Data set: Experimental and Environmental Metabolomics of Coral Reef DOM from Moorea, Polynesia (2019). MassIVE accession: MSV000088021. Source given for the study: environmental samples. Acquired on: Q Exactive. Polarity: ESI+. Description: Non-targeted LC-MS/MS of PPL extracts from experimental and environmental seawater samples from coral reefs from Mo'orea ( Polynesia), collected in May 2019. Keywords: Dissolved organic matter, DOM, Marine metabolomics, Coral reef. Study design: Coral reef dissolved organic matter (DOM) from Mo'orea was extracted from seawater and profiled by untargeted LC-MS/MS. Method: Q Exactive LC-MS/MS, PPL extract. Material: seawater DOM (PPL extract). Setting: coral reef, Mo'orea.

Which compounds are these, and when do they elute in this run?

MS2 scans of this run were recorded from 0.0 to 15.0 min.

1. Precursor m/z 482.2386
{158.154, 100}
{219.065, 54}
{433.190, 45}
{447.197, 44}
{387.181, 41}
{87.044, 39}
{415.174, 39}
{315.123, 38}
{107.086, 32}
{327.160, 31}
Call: Composition C24H36NO9+; not identified further. Confidence 1.00. Retention time: 8.2 min.
Fragment ions: 387.181 C22H27O6+; 219.065 C12H11O4+; 158.154 C9H20NO+; 107.086 C8H11+; 87.044 C4H7O2+

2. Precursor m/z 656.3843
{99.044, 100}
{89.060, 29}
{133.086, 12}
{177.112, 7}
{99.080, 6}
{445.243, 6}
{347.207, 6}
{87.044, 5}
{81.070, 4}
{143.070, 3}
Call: Ion C30H58NO14+, likely [M+NH4]+ of C30H54O14; structure open. Class: Carboxylic acids and derivatives. Confidence 0.99. Retention time: 8.4 min.
Fragment ions: 347.207 C17H31O7+; 177.112 C8H17O4+; 133.086 C6H13O3+; 99.080 C6H11O+; 99.044 C5H7O2+; 89.060 C4H9O2+; 87.044 C4H7O2+; 81.070 C6H9+

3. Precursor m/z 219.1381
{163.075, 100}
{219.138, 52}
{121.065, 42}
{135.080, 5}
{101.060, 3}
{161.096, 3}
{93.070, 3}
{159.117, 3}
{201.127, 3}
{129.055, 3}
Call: Composition C14H19O2+; not identified further. Confidence 1.00. Retention time: 8.1 min.
Fragment ions: 219.138 C14H19O2+ (precursor); 163.075 C10H11O2+; 135.080 C9H11O+; 121.065 C8H9O+

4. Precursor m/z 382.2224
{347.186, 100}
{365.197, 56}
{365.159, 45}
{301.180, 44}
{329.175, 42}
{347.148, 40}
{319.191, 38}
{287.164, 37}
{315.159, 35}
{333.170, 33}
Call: Composition C20H32NO6+; not identified further. Confidence 1.00. Retention time: 8.1 min.
Fragment ions: 365.197 C20H29O6+; 347.186 C20H27O5+; 333.170 C19H25O5+; 329.175 C20H25O4+; 319.191 C19H27O4+; 315.159 C19H23O4+; 301.180 C19H25O3+; 287.164 C18H23O3+

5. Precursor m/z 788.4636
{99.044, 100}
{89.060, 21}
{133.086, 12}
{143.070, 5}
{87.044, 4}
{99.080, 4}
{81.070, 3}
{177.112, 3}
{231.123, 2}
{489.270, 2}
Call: Ion C36H70NO17+, likely [M+NH4]+ of C36H66O17; structure open. Confidence 0.95. Retention time: 8.5 min.
Fragment ions: 143.070 C7H11O3+; 133.086 C6H13O3+; 99.044 C5H7O2+; 89.060 C4H9O2+; 87.044 C4H7O2+

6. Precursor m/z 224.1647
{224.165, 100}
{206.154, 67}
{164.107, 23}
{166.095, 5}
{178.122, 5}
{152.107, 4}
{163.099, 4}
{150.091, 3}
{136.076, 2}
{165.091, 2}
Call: Composition C13H22NO2+; not identified further. Confidence 1.00. Retention time: 8.2 min.
Fragment ions: 224.165 C13H22NO2+ (precursor); 206.154 C13H20NO+; 178.122 C11H16NO+; 164.107 C10H14NO+; 152.107 C9H14NO+; 150.091 C9H12NO+

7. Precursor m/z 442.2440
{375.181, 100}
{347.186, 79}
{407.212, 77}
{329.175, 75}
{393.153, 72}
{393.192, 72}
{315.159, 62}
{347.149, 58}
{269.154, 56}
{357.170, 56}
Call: Ion C22H36NO8+, likely [M+NH4]+ of C22H32O8; structure open. Confidence 0.97. Retention time: 8.4 min.
Fragment ions: 393.192 C21H29O7+; 375.181 C21H27O6+; 357.170 C21H25O5+; 347.186 C20H27O5+; 347.149 C19H23O6+; 329.175 C20H25O4+; 315.159 C19H23O4+

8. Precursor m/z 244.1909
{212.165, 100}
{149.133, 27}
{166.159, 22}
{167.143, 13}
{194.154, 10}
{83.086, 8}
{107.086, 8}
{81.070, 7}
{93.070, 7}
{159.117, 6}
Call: Ion C13H26NO3+, likely [M+H]+ of C13H25NO3; structure open. Class: Fatty Acyls. Confidence 1.00. Retention time: 8.4 min.
Fragment ions: 212.165 C12H22NO2+; 194.154 C12H20NO+; 167.143 C11H19O+; 166.159 C11H20N+; 159.117 C12H15+; 149.133 C11H17+; 107.086 C8H11+; 93.070 C7H9+; 83.086 C6H11+; 81.070 C6H9+

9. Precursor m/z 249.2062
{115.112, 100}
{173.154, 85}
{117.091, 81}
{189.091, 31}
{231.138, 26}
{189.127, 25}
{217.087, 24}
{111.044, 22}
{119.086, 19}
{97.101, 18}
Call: Ion C13H29O4+, likely [M+H]+ of C13H28O4; structure open. Class: Organooxygen compounds. Confidence 0.97. Retention time: 8.3 min.
Fragment ions: 173.154 C10H21O2+; 119.086 C9H11+; 117.091 C6H13O2+; 115.112 C7H15O+; 97.101 C7H13+

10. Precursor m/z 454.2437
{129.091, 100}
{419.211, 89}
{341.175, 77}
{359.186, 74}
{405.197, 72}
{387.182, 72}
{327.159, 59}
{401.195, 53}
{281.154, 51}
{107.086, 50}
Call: Ion C23H36NO8+, likely [M+NH4]+ of C23H32O8; structure open. Confidence 0.95. Retention time: 8.4 min.
Fragment ions: 359.186 C21H27O5+; 341.175 C21H25O4+; 327.159 C20H23O4+; 129.091 C7H13O2+; 107.086 C8H11+

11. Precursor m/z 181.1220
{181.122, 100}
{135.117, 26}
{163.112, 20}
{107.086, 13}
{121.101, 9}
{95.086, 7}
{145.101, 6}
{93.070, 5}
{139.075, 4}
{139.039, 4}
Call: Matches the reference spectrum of Dihydroactinidiolide. Formula C11H16O2, ion [M+H]+, structure CC1(C)CCCC2(C)OC(=O)C=C12. Class: Organoheterocyclic compounds > Benzofurans. Retention time: 8.0 min.
Fragment ions: 181.122 C11H17O2+ (precursor); 163.112 C11H15O+; 145.101 C11H13+; 139.075 C8H11O2+; 135.117 C10H15+; 121.101 C9H13+; 107.086 C8H11+; 95.086 C7H11+; 93.070 C7H9+

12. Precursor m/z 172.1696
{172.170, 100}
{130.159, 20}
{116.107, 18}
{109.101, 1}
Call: Ion C10H22NO+, likely [M+H]+ of C10H21NO; structure open. Class: Carboxylic acids and derivatives. Confidence 0.98. Retention time: 8.5 min.
Fragment ions: 172.170 C10H22NO+ (precursor); 130.159 C8H20N+; 116.107 C6H14NO+; 109.101 C8H13+
Possible structures for C10H21NO [M+H]+ (probability): N,N-Dibutylacetamide, CCCCN(CCCC)C(C)=O, p=0.17; other, p=0.83

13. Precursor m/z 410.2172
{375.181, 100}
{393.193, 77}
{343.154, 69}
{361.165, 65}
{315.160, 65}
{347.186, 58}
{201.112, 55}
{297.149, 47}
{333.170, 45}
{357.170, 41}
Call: Ion C21H32NO7+, likely [M+NH4]+ of C21H28O7; structure open. Confidence 0.95. Retention time: 8.2 min.
Fragment ions: 375.181 C21H27O6+; 361.165 C20H25O6+; 357.170 C21H25O5+; 347.186 C20H27O5+; 343.154 C20H23O5+; 333.170 C19H25O5+; 315.160 C19H23O4+; 297.149 C19H21O3+; 201.112 C10H17O4+

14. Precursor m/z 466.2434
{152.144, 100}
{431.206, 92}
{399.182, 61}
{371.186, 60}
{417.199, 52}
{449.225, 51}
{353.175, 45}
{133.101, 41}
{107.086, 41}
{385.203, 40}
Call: Composition C24H36NO8+; not identified further. Confidence 1.00. Retention time: 8.3 min.
Fragment ions: 431.206 C24H31O7+; 371.186 C22H27O5+; 353.175 C22H25O4+; 152.144 C10H18N+; 133.101 C10H13+; 107.086 C8H11+

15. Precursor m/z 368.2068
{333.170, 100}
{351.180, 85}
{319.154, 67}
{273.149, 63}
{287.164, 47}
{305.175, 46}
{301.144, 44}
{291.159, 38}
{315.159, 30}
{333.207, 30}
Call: Ion C19H30NO6+, likely [M+NH4]+ of C19H26O6; structure open. Confidence 0.98. Retention time: 8.3 min.
Fragment ions: 351.180 C19H27O6+; 333.170 C19H25O5+; 319.154 C18H23O5+; 315.159 C19H23O4+; 305.175 C18H25O4+; 301.144 C18H21O4+; 291.159 C17H23O4+; 287.164 C18H23O3+; 273.149 C17H21O3+

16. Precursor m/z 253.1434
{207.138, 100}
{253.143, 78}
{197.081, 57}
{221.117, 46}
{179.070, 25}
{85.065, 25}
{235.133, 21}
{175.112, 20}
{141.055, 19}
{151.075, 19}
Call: Ion C14H21O4+, likely [M+H]+ of C14H20O4; structure open. Confidence 0.89. Retention time: 8.1 min.
Fragment ions: 253.143 C14H21O4+ (precursor); 235.133 C14H19O3+; 221.117 C13H17O3+; 207.138 C13H19O2+; 197.081 C10H13O4+; 179.070 C10H11O3+; 175.112 C12H15O+; 151.075 C9H11O2+; 141.055 C7H9O3+; 85.065 C5H9O+

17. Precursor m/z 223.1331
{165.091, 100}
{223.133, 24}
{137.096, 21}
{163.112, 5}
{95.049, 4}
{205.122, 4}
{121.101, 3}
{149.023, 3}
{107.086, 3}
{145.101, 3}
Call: Composition C13H19O3+; not identified further. Confidence 1.00. Retention time: 8.2 min.
Fragment ions: 223.133 C13H19O3+ (precursor); 165.091 C10H13O2+; 163.112 C11H15O+; 137.096 C9H13O+; 95.049 C6H7O+

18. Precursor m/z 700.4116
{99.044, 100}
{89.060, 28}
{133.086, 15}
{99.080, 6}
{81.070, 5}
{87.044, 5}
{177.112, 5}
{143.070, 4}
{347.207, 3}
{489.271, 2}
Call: Ion C32H62NO15+, likely [M+NH4]+ of C32H58O15; structure open. Class: Carboxylic acids and derivatives. Confidence 0.99. Retention time: 8.4 min.
Fragment ions: 177.112 C8H17O4+; 143.070 C7H11O3+; 133.086 C6H13O3+; 99.080 C6H11O+; 99.044 C5H7O2+; 89.060 C4H9O2+; 87.044 C4H7O2+; 81.070 C6H9+

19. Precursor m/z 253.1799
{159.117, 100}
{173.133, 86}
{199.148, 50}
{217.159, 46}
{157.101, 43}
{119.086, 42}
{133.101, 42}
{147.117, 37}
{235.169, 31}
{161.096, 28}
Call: Ion C15H25O3+, likely [M+H]+ of C15H24O3; structure open. Confidence 0.84. Retention time: 8.1 min.
Fragment ions: 235.169 C15H23O2+; 217.159 C15H21O+; 199.148 C15H19+; 173.133 C13H17+; 159.117 C12H15+; 157.101 C12H13+; 147.117 C11H15+; 133.101 C10H13+; 119.086 C9H11+

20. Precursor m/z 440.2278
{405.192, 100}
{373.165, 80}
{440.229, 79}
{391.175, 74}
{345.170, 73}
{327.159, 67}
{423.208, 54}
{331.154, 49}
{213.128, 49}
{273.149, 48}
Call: Ion C22H34NO8+, likely [M+NH4]+ of C22H30O8; structure open. Confidence 0.92. Retention time: 8.0 min.
Fragment ions: 440.229 C22H34NO8+ (precursor); 405.192 C22H29O7+; 391.175 C21H27O7+; 373.165 C21H25O6+; 345.170 C20H25O5+; 331.154 C19H23O5+; 327.159 C20H23O4+; 273.149 C17H21O3+; 213.128 C15H17O+

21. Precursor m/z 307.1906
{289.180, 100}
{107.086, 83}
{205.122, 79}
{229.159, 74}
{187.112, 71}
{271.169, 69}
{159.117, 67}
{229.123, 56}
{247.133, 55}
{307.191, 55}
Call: Composition C18H27O4+; not identified further. Confidence 1.00. Retention time: 8.4 min.
Fragment ions: 307.191 C18H27O4+ (precursor); 289.180 C18H25O3+; 271.169 C18H23O2+; 247.133 C15H19O3+; 229.159 C16H21O+; 229.123 C15H17O2+; 205.122 C13H17O2+; 187.112 C13H15O+; 159.117 C12H15+; 107.086 C8H11+

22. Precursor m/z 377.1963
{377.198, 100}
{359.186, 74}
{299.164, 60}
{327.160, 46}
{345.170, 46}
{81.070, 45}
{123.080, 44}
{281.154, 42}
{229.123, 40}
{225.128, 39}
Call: Composition C21H29O6+; not identified further. Confidence 1.00. Retention time: 8.3 min.
Fragment ions: 377.198 C21H29O6+ (precursor); 359.186 C21H27O5+; 345.170 C20H25O5+; 327.160 C20H23O4+; 299.164 C19H23O3+; 281.154 C19H21O2+; 229.123 C15H17O2+; 225.128 C16H17O+; 123.080 C8H11O+; 81.070 C6H9+

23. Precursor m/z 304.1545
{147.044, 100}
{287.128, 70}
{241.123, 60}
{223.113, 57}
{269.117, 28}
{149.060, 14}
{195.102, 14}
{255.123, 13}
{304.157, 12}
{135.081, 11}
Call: Ion C17H22NO4+, likely [M+NH4]+ of C17H18O4; structure open. Confidence 0.91. Retention time: 8.5 min.
Fragment ions: 304.157 C17H22NO4+ (precursor); 287.128 C17H19O4+; 269.117 C17H17O3+; 241.123 C16H17O2+; 195.102 C11H15O3+; 149.060 C9H9O2+; 147.044 C9H7O2+; 135.081 C9H11O+

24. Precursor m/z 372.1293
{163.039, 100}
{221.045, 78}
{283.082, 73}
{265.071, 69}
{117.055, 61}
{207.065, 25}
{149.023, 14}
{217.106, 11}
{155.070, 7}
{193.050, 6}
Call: Ion C16H22NO9+, likely [M+NH4]+ of C16H18O9; structure open. Confidence 0.97. Retention time: 8.2 min.
Fragment ions: 283.082 C13H15O7+; 265.071 C13H13O6+; 221.045 C11H9O5+; 217.106 C10H17O5+; 207.065 C11H11O4+; 193.050 C10H9O4+; 163.039 C9H7O3+; 155.070 C8H11O3+; 149.023 C8H5O3+; 117.055 C5H9O3+

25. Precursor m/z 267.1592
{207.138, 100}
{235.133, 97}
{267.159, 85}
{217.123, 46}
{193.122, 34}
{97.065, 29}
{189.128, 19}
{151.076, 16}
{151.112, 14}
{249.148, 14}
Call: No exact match. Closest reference: Methyl jasmonate, CCC=CCC1C(=O)CCC1CC(=O)OC ([M+H]+ 225.1485), shifted by +42.0106 (+C2H2O). (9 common, 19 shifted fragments) So [M+H]+ of C15H22O4. The scaffold is a hypothesis. Retention time: 7.9 min.
Fragment ions: 267.159 C15H23O4+ (precursor); 249.148 C15H21O3+; 235.133 C14H19O3+; 217.123 C14H17O2+; 207.138 C13H19O2+; 193.122 C12H17O2+; 189.128 C13H17O+; 151.112 C10H15O+; 151.076 C9H11O2+; 97.065 C6H9O+

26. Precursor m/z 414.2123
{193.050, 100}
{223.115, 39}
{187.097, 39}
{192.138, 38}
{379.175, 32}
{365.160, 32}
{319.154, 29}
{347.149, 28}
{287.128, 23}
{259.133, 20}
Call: Composition C20H32NO8+; not identified further. Confidence 0.99. Retention time: 8.0 min.
Fragment ions: 379.175 C20H27O7+; 365.160 C19H25O7+; 347.149 C19H23O6+; 319.154 C18H23O5+; 287.128 C17H19O4+; 193.050 C10H9O4+; 192.138 C12H18NO+; 187.097 C9H15O4+

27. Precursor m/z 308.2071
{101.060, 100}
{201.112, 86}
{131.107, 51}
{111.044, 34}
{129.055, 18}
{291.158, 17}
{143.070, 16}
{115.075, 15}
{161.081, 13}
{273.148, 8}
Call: Ion C14H30NO6+, likely [M+NH4]+ of C14H26O6; structure open. Confidence 0.97. Retention time: 8.2 min.
Fragment ions: 161.081 C7H13O4+; 143.070 C7H11O3+; 131.107 C7H15O2+; 129.055 C6H9O3+; 115.075 C6H11O2+; 111.044 C6H7O2+; 101.060 C5H9O2+

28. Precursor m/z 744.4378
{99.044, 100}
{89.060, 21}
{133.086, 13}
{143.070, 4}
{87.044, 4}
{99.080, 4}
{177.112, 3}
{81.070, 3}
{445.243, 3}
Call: Ion C34H66NO16+, likely [M+NH4]+ of C34H62O16; structure open. Confidence 0.99. Retention time: 8.5 min.
Fragment ions: 133.086 C6H13O3+; 99.044 C5H7O2+; 89.060 C4H9O2+

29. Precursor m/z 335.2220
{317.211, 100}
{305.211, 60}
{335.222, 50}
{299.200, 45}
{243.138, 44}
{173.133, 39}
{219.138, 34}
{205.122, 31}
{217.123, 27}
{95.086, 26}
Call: Composition C20H31O4+; not identified further. Confidence 1.00. Retention time: 8.2 min.
Fragment ions: 335.222 C20H31O4+ (precursor); 317.211 C20H29O3+; 305.211 C19H29O3+; 299.200 C20H27O2+; 219.138 C14H19O2+; 217.123 C14H17O2+; 205.122 C13H17O2+; 173.133 C13H17+; 95.086 C7H11+

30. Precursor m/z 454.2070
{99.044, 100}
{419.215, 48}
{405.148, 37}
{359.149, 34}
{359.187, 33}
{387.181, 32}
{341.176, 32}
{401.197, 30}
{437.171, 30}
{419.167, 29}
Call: Ion C22H32NO9+, likely [M+NH4]+ of C22H28O9; structure open. Confidence 0.92. Retention time: 7.8 min.
Fragment ions: 359.187 C21H27O5+; 359.149 C20H23O6+; 341.176 C21H25O4+; 99.044 C5H7O2+

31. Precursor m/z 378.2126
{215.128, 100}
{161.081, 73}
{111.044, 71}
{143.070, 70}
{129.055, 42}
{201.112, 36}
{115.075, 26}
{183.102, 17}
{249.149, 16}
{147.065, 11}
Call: Ion C17H32NO8+, likely [M+NH4]+ of C17H28O8; structure open. Class: Carboxylic acids and derivatives. Confidence 0.98. Retention time: 8.1 min.
Fragment ions: 249.149 C15H21O3+; 215.128 C11H19O4+; 201.112 C10H17O4+; 183.102 C10H15O3+; 161.081 C7H13O4+; 147.065 C6H11O4+; 143.070 C7H11O3+; 129.055 C6H9O3+; 115.075 C6H11O2+; 111.044 C6H7O2+
Possible structures for C17H28O8 [M+NH4]+ (probability): COC(=O)CCCCC(=O)OCCCCOC(=O)CCCCC(=O)O (in silico), p=0.07; O=C(O)CCCCCC(=O)OCCCCOC(=O)CCCCC(=O)O (in silico), p=0.04; other, p=0.89

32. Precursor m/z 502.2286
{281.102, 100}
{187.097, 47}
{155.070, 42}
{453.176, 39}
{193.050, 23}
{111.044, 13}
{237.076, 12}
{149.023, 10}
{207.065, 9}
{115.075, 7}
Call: Ion C23H36NO11+, likely [M+NH4]+ of C23H32O11; structure open. Class: Carboxylic acids and derivatives. Confidence 0.91. Retention time: 8.1 min.
Fragment ions: 453.176 C22H29O10+; 281.102 C14H17O6+; 237.076 C12H13O5+; 207.065 C11H11O4+; 193.050 C10H9O4+; 187.097 C9H15O4+; 155.070 C8H11O3+; 149.023 C8H5O3+; 115.075 C6H11O2+; 111.044 C6H7O2+

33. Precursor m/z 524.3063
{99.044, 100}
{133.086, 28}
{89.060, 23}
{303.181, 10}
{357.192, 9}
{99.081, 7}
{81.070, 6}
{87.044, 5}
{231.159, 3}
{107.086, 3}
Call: Ion C24H46NO11+, likely [M+NH4]+ of C24H42O11; structure open. Class: Organooxygen compounds. Confidence 0.96. Retention time: 8.4 min.
Fragment ions: 303.181 C15H27O6+; 133.086 C6H13O3+; 99.081 C6H11O+; 99.044 C5H7O2+; 89.060 C4H9O2+; 87.044 C4H7O2+; 81.070 C6H9+

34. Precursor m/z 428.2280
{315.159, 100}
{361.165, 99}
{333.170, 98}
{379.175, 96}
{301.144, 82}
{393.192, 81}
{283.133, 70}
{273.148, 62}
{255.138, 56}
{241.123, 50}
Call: Ion C21H34NO8+, likely [M+NH4]+ of C21H30O8; structure open. Confidence 0.95. Retention time: 8.4 min.
Fragment ions: 393.192 C21H29O7+; 379.175 C20H27O7+; 361.165 C20H25O6+; 333.170 C19H25O5+; 315.159 C19H23O4+; 301.144 C18H21O4+; 283.133 C18H19O3+

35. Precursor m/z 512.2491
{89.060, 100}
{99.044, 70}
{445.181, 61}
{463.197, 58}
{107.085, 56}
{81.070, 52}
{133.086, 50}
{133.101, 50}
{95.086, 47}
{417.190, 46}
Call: Ion C25H38NO10+, likely [M+NH4]+ of C25H34O10; structure open. Confidence 0.95. Retention time: 8.5 min.
Fragment ions: 463.197 C24H31O9+; 417.190 C23H29O7+; 133.101 C10H13+; 133.086 C6H13O3+; 107.085 C8H11+; 99.044 C5H7O2+; 95.086 C7H11+; 89.060 C4H9O2+; 81.070 C6H9+

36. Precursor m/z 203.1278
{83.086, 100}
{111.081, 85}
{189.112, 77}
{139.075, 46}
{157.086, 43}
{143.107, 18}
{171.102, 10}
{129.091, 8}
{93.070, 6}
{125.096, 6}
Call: Ion C10H19O4+, likely [M+H]+ of C10H18O4; structure open. Class: Fatty Acyls. Confidence 0.99. Retention time: 8.4 min.
Fragment ions: 189.112 C9H17O4+; 171.102 C9H15O3+; 157.086 C8H13O3+; 143.107 C8H15O2+; 139.075 C8H11O2+; 129.091 C7H13O2+; 125.096 C8H13O+; 111.081 C7H11O+; 93.070 C7H9+; 83.086 C6H11+
Possible structures for C10H18O4 [M+H]+ (probability): 8-ethoxy-8-oxooctanoic acid, CCOC(=O)CCCCCCC(=O)O, p=0.18; Dimethyl suberate, COC(=O)CCCCCCC(=O)OC, p=0.13; Sebacic acid, O=C(O)CCCCCCCCC(=O)O, p=0.09; COC(=O)CCCCCCCC(=O)O, p=0.08; other, p=0.52
